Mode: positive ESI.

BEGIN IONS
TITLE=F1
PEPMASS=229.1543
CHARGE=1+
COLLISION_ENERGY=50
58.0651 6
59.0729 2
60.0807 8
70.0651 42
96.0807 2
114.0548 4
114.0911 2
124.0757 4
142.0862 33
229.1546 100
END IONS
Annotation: Assigned ions: 142.0862 C7H12NO2+, 124.0757 C7H10NO+, 114.0548 C5H8NO2+, 70.0651 C4H8N+, 60.0807 C3H10N+, 58.0651 C3H8N+. Composition C11H21N2O3+; not identified further. Likely class: Carboxylic acids and derivatives. Confidence 0.99. It comes off at 437 s.
Possible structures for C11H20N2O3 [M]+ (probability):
  Tmap, CC(C(=O)N1CCCC1C(=O)[O-])[N+](C)(C)C 30%
  other 70%

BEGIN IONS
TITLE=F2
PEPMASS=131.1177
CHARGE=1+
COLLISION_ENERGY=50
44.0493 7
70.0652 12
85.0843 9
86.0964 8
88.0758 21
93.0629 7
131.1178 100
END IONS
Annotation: Composition C6H15N2O+; not identified further. Confidence 1.00. It comes off at 437 s.

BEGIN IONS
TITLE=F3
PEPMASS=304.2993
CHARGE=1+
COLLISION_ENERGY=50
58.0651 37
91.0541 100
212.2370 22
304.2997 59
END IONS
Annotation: [M]+ of C21H38N: Benzododecinium, CCCCCCCCCCCC[N+](C)(C)Cc1ccccc1, or an isomer much like it. Likely class: Benzene and substituted derivatives. Confidence 0.97. It comes off at 437 s.
Possible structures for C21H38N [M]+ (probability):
  Benzododecinium, CCCCCCCCCCCC[N+](C)(C)Cc1ccccc1 97%
  other 3%

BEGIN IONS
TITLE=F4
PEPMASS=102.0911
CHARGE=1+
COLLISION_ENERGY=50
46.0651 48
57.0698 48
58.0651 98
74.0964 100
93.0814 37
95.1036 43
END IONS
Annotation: Composition C5H12NO+; not identified further. Possibly formed in the source. Confidence 1.00. It comes off at 437 s.

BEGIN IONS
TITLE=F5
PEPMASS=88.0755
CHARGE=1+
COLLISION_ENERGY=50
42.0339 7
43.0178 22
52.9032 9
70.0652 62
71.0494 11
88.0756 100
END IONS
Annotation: Composition C4H10NO+; not identified further. Confidence 1.00. It comes off at 437 s.

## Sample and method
Instrument: Thermo Orbitrap Exploris 240
This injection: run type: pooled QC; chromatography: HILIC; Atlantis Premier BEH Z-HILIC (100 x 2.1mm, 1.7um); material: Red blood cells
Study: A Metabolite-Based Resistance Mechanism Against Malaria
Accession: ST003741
